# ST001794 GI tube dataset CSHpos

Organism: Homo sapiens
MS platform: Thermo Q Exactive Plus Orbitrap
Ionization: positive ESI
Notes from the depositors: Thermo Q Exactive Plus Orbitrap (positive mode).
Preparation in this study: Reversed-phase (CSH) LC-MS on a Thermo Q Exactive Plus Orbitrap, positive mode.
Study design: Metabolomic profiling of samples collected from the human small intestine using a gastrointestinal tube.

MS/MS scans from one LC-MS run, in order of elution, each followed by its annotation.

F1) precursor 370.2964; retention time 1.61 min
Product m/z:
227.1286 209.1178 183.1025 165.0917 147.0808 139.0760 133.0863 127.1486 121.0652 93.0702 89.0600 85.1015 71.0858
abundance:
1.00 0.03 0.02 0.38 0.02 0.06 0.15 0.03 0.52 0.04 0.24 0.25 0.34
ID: Likely formula C21H36O4 ([M+NH4]+, ion C21H40NO4+).
Structure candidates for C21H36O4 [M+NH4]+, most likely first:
- CCCCCCC(C)(C)c1ccc(OCCOCCOCCO)cc1 (0.29)
- not listed (0.71)
Annotated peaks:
- 71.0858 = C5H11+
- 85.1015 = C6H13+
- 121.0652 = C8H9O+
- 139.0760 = C8H11O2+
- 165.0917 = C10H13O2+
- 227.1286 = C12H19O4+

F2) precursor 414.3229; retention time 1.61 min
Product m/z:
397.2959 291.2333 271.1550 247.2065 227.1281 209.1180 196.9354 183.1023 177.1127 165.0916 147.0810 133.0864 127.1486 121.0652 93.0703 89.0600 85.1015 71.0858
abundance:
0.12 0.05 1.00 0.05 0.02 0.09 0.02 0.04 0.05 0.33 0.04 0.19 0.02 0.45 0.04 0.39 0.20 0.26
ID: The ion is C23H44NO5+.
Annotated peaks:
- 71.0858 = C5H11+
- 85.1015 = C6H13+
- 121.0652 = C8H9O+
- 165.0916 = C10H13O2+
- 209.1180 = C12H17O3+
- 271.1550 = C14H23O5+
- 397.2959 = C23H41O5+

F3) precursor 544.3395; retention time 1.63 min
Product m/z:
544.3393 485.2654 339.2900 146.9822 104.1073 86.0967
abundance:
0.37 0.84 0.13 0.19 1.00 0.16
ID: Lipid LPC 18:1 (C26H52NO7P, [M+Na]+), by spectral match. Double-bond position and branching are not determined.
Annotated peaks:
- 86.0967 = C5H12N+
- 104.1073 = C5H14NO+
- 146.9822 = C2H5NaO4P+
- 339.2900 = C21H39O3+
- 544.3393 = C26H52NNaO7P+ precursor

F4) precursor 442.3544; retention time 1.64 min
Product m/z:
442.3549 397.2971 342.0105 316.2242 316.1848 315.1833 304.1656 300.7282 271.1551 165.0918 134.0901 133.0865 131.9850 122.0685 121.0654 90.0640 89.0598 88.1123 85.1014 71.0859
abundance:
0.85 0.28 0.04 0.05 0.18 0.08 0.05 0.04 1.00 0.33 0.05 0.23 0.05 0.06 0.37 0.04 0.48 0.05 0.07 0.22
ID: The ion is C25H48NO5+.
Annotated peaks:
- 71.0859 = C5H11+
- 85.1014 = C6H13+
- 121.0654 = C8H9O+
- 165.0918 = C10H13O2+
- 271.1551 = C14H23O5+
- 397.2971 = C23H41O5+
- 442.3549 = C25H48NO5+ precursor

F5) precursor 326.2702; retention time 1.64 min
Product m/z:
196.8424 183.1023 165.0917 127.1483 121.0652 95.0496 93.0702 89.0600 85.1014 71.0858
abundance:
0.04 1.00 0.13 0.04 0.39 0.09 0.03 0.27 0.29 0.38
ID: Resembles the [M+NH4]+ spectrum of MG 18:3 (m/z 370.2952); the precursor differs by -C2H4O. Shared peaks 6, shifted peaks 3. That gives C19H32O3 ([M+NH4]+). Treat the relationship as a lead only.
Annotated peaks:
- 71.0858 = C5H11+
- 85.1014 = C6H13+
- 93.0702 = C7H9+
- 95.0496 = C6H7O+
- 121.0652 = C8H9O+
- 165.0917 = C10H13O2+
- 183.1023 = C10H15O3+

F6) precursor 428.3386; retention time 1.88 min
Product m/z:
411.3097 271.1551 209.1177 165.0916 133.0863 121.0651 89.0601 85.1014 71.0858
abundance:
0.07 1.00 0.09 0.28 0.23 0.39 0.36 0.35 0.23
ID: The ion is C24H46NO5+.
Annotated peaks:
- 71.0858 = C5H11+
- 85.1014 = C6H13+
- 121.0651 = C8H9O+
- 165.0916 = C10H13O2+
- 209.1177 = C12H17O3+
- 271.1551 = C14H23O5+

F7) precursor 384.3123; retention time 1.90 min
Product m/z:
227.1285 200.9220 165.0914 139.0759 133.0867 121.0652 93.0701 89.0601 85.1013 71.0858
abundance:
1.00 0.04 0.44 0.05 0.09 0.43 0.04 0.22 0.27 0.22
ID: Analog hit: MG 18:3 | [M+NH4]+ | delta +14.0157 | +CH2. (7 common, 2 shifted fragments) That gives C22H38O4 ([M+NH4]+). Suggests one more CH2 (methylated form or homolog). The link is tentative.
Annotated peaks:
- 71.0858 = C5H11+
- 85.1013 = C6H13+
- 93.0701 = C7H9+
- 121.0652 = C8H9O+
- 139.0759 = C8H11O2+
- 165.0914 = C10H13O2+
- 227.1285 = C12H19O4+

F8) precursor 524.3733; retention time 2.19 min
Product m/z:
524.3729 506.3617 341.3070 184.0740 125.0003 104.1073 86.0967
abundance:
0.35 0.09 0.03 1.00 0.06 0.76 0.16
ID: Level 3: LPC 18:0 | C26H54NO7P | [M+H]+.
Annotated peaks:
- 86.0967 = C5H12N+
- 104.1073 = C5H14NO+
- 125.0003 = C2H6O4P+
- 184.0740 = C5H15NO4P+
- 506.3617 = C26H53NO6P+
- 524.3729 = C26H55NO7P+ precursor

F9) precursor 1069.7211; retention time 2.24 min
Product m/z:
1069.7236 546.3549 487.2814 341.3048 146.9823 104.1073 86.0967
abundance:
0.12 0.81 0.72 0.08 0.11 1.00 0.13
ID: The ion is C52H108N2NaO14P2+. Class: Glycerophospholipids.
Annotated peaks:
- 86.0967 = C5H12N+
- 104.1073 = C5H14NO+
- 146.9823 = C2H5NaO4P+
- 1069.7236 = C52H108N2NaO14P2+ precursor

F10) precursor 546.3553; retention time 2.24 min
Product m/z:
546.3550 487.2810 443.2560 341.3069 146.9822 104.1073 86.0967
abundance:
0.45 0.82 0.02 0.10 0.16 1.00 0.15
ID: LPC 18:0, C26H54NO7P, [M+Na]+ (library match). The spectrum gives chain length, not branching or attachment site. Possibly an in-source product of F9.
Annotated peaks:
- 86.0967 = C5H12N+
- 104.1073 = C5H14NO+
- 146.9822 = C2H5NaO4P+
- 341.3069 = C21H41O3+
- 443.2560 = C21H41NaO6P+
- 487.2810 = C23H45NaO7P+
- 546.3550 = C26H54NNaO7P+ precursor

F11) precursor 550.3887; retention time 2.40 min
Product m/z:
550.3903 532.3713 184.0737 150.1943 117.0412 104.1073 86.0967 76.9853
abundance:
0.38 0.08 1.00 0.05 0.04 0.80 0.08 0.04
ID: LPC 20:1, C28H56NO7P, [M+H]+; lysophosphatidylcholine by its class-specific fragments.
Annotated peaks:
- 86.0967 = C5H12N+
- 104.1073 = C5H14NO+
- 184.0737 = C5H15NO4P+
- 550.3903 = C28H57NO7P+ precursor

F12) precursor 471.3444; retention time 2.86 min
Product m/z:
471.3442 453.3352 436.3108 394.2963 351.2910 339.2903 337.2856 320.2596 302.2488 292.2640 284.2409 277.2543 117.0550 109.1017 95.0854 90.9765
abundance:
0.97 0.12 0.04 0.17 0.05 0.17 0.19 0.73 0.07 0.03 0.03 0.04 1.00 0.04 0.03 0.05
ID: The ion is C25H47N2O6+. Another ion of the same compound would help confirm this.
Annotated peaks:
- 117.0550 = C5H9O3+
- 277.2543 = C19H33O+
- 320.2596 = C20H34NO2+
- 337.2856 = C20H37N2O2+
- 339.2903 = C21H39O3+
- 351.2910 = C22H39O3+
- 394.2963 = C23H40NO4+
- 453.3352 = C25H45N2O5+
- 471.3442 = C25H47N2O6+ precursor

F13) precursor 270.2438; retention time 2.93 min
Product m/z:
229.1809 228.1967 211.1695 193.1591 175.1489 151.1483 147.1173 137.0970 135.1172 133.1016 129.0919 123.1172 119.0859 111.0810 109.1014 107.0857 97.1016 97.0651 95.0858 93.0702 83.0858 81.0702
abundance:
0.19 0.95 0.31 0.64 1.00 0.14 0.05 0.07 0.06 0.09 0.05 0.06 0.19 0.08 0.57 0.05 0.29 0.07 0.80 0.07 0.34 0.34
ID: The ion is C16H32NO2+.
Annotated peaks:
- 81.0702 = C6H9+
- 83.0858 = C6H11+
- 93.0702 = C7H9+
- 95.0858 = C7H11+
- 97.0651 = C6H9O+
- 97.1016 = C7H13+
- 107.0857 = C8H11+
- 109.1014 = C8H13+
- 111.0810 = C7H11O+
- 119.0859 = C9H11+
- 123.1172 = C9H15+
- 129.0919 = C7H13O2+
- 133.1016 = C10H13+
- 135.1172 = C10H15+
- 137.0970 = C9H13O+
- 147.1173 = C11H15+
- 151.1483 = C11H19+
- 175.1489 = C13H19+
- 193.1591 = C13H21O+
- 211.1695 = C13H23O2+
- 228.1967 = C13H26NO2+

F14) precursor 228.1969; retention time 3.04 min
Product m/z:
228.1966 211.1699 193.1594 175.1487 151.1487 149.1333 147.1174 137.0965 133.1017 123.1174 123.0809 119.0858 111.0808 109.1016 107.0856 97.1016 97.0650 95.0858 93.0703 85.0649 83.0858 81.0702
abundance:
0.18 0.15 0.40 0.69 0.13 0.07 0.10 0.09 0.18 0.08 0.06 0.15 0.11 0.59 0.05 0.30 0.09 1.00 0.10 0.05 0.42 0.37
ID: The ion is C13H26NO2+. Class: Fatty Acyls.
Annotated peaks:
- 81.0702 = C6H9+
- 83.0858 = C6H11+
- 85.0649 = C5H9O+
- 93.0703 = C7H9+
- 95.0858 = C7H11+
- 97.0650 = C6H9O+
- 97.1016 = C7H13+
- 107.0856 = C8H11+
- 109.1016 = C8H13+
- 111.0808 = C7H11O+
- 119.0858 = C9H11+
- 123.0809 = C8H11O+
- 123.1174 = C9H15+
- 133.1017 = C10H13+
- 147.1174 = C11H15+
- 149.1333 = C11H17+
- 151.1487 = C11H19+
- 175.1487 = C13H19+
- 193.1594 = C13H21O+
- 211.1699 = C13H23O2+
- 228.1966 = C13H26NO2+ precursor

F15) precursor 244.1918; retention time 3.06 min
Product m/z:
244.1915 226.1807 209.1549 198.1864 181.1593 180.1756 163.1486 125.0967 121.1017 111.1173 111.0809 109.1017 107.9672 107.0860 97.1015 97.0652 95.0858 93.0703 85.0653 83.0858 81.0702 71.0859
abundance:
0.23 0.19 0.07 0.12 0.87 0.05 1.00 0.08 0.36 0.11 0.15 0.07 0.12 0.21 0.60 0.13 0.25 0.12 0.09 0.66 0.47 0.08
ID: The ion is C13H26NO3+.
Annotated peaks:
- 71.0859 = C5H11+
- 81.0702 = C6H9+
- 83.0858 = C6H11+
- 85.0653 = C5H9O+
- 93.0703 = C7H9+
- 95.0858 = C7H11+
- 97.0652 = C6H9O+
- 97.1015 = C7H13+
- 107.0860 = C8H11+
- 109.1017 = C8H13+
- 111.0809 = C7H11O+
- 111.1173 = C8H15+
- 121.1017 = C9H13+
- 125.0967 = C8H13O+
- 163.1486 = C12H19+
- 180.1756 = C12H22N+
- 181.1593 = C12H21O+
- 198.1864 = C12H24NO+
- 209.1549 = C13H21O2+
- 226.1807 = C13H24NO2+
- 244.1915 = C13H26NO3+ precursor

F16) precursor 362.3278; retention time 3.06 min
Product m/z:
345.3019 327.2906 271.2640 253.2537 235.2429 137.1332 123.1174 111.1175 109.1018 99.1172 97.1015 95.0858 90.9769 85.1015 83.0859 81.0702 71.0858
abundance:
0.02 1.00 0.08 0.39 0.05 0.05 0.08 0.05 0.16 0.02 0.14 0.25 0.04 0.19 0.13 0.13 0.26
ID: Level 3: C20H40O4 | [M+NH4]+ | MG 17:0 or isomer.
Annotated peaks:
- 71.0858 = C5H11+
- 81.0702 = C6H9+
- 83.0859 = C6H11+
- 85.1015 = C6H13+
- 95.0858 = C7H11+
- 99.1172 = C7H15+
- 123.1174 = C9H15+
- 327.2906 = C20H39O3+

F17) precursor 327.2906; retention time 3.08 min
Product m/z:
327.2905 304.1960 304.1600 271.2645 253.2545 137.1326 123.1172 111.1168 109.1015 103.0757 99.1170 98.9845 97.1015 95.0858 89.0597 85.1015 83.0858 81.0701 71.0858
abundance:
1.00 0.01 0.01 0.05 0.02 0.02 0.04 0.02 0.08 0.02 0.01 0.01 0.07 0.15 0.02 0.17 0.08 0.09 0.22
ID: The ion is C20H39O3+.
Annotated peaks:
- 71.0858 = C5H11+
- 81.0701 = C6H9+
- 83.0858 = C6H11+
- 85.1015 = C6H13+
- 95.0858 = C7H11+
- 97.1015 = C7H13+
- 99.1170 = C7H15+
- 103.0757 = C5H11O2+
- 109.1015 = C8H13+
- 111.1168 = C8H15+
- 123.1172 = C9H15+
- 137.1326 = C10H17+
- 271.2645 = C17H35O2+
- 327.2905 = C20H39O3+ precursor

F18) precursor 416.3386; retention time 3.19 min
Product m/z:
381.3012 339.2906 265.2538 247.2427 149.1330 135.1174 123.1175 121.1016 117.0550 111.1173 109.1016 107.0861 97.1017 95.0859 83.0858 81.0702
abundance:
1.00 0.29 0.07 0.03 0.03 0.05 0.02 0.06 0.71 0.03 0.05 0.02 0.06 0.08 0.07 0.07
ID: The ion is C23H46NO5+.
Annotated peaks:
- 81.0702 = C6H9+
- 83.0858 = C6H11+
- 95.0859 = C7H11+
- 97.1017 = C7H13+
- 109.1016 = C8H13+
- 117.0550 = C5H9O3+
- 121.1016 = C9H13+
- 135.1174 = C10H15+
- 265.2538 = C18H33O+
- 339.2906 = C21H39O3+
- 381.3012 = C23H41O4+

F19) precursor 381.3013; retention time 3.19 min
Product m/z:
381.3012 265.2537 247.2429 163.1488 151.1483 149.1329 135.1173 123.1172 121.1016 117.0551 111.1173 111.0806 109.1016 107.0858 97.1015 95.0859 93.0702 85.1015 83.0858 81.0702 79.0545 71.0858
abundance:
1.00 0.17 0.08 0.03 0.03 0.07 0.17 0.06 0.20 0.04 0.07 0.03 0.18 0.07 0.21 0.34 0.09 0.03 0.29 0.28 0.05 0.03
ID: The ion is C23H41O4+.
Annotated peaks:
- 71.0858 = C5H11+
- 79.0545 = C6H7+
- 81.0702 = C6H9+
- 83.0858 = C6H11+
- 85.1015 = C6H13+
- 93.0702 = C7H9+
- 95.0859 = C7H11+
- 97.1015 = C7H13+
- 107.0858 = C8H11+
- 109.1016 = C8H13+
- 111.0806 = C7H11O+
- 111.1173 = C8H15+
- 117.0551 = C5H9O3+
- 121.1016 = C9H13+
- 123.1172 = C9H15+
- 135.1173 = C10H15+
- 149.1329 = C11H17+
- 151.1483 = C11H19+
- 163.1488 = C12H19+
- 247.2429 = C18H31+
- 265.2537 = C18H33O+
- 381.3012 = C23H41O4+ precursor

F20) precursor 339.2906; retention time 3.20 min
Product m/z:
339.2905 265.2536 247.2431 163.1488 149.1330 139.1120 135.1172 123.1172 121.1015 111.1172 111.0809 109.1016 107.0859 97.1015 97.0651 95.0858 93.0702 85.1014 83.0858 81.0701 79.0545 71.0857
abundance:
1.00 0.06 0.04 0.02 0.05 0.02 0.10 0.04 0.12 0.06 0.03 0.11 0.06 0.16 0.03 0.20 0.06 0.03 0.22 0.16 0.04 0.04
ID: The ion is C21H39O3+. Possibly formed in the source.
Annotated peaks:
- 71.0857 = C5H11+
- 79.0545 = C6H7+
- 81.0701 = C6H9+
- 83.0858 = C6H11+
- 85.1014 = C6H13+
- 93.0702 = C7H9+
- 95.0858 = C7H11+
- 97.0651 = C6H9O+
- 97.1015 = C7H13+
- 107.0859 = C8H11+
- 109.1016 = C8H13+
- 111.0809 = C7H11O+
- 111.1172 = C8H15+
- 121.1015 = C9H13+
- 123.1172 = C9H15+
- 135.1172 = C10H15+
- 139.1120 = C9H15O+
- 149.1330 = C11H17+
- 163.1488 = C12H19+
- 247.2431 = C18H31+
- 265.2536 = C18H33O+
- 339.2905 = C21H39O3+ precursor

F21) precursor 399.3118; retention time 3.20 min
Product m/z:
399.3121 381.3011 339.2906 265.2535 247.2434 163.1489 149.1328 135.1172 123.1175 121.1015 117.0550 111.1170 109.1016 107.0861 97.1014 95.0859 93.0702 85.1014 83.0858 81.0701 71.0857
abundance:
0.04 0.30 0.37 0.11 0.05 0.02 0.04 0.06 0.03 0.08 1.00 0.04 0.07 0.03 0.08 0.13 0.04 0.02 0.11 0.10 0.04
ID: Best ion formula, uncertain: C23H43O5+.
Annotated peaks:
- 81.0701 = C6H9+
- 83.0858 = C6H11+
- 95.0859 = C7H11+
- 97.1014 = C7H13+
- 109.1016 = C8H13+
- 117.0550 = C5H9O3+
- 121.1015 = C9H13+
- 135.1172 = C10H15+
- 149.1328 = C11H17+
- 247.2434 = C18H31+
- 265.2535 = C18H33O+
- 339.2906 = C21H39O3+
- 381.3011 = C23H41O4+
- 399.3121 = C23H43O5+ precursor

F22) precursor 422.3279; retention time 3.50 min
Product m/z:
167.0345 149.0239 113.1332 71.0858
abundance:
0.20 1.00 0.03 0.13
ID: Likely formula C25H40O4 ([M+NH4]+, ion C25H44NO4+).
Annotated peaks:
- 71.0858 = C5H11+
- 149.0239 = C8H5O3+
- 167.0345 = C8H7O4+

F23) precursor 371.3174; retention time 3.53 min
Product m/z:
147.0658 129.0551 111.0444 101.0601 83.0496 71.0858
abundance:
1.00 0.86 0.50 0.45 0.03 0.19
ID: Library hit: Di(2-ethylhexyl) adipate; C22H42O4; [M+H]+; CCCCC(CC)COC(=O)CCCCC(=O)OCC(CC)CCCC.
Annotated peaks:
- 71.0858 = C5H11+
- 101.0601 = C5H9O2+
- 111.0444 = C6H7O2+
- 129.0551 = C6H9O3+
- 147.0658 = C6H11O4+

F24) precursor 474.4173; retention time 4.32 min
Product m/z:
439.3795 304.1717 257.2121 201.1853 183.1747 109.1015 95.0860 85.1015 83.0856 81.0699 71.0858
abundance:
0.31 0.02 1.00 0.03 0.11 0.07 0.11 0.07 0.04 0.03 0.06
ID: Fragments are those of a diacylglycerol. Mass fits DG 12:0_12:0, C27H52O5, as [M+NH4]+.
Annotated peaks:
- 71.0858 = C5H11+
- 85.1015 = C6H13+
- 95.0860 = C7H11+
- 109.1015 = C8H13+
- 183.1747 = C12H23O+
- 257.2121 = C15H29O3+
- 439.3795 = C27H51O4+

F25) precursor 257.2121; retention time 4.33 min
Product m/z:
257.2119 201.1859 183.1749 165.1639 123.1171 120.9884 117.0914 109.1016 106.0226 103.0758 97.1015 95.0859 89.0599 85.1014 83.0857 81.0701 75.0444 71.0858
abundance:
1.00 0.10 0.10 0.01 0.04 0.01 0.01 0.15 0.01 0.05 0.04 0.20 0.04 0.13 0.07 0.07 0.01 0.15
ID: The ion is C15H29O3+.
Annotated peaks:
- 71.0858 = C5H11+
- 81.0701 = C6H9+
- 83.0857 = C6H11+
- 85.1014 = C6H13+
- 95.0859 = C7H11+
- 97.1015 = C7H13+
- 103.0758 = C5H11O2+
- 109.1016 = C8H13+
- 117.0914 = C6H13O2+
- 123.1171 = C9H15+
- 165.1639 = C12H21+
- 183.1749 = C12H23O+
- 201.1859 = C12H25O2+
- 257.2119 = C15H29O3+ precursor
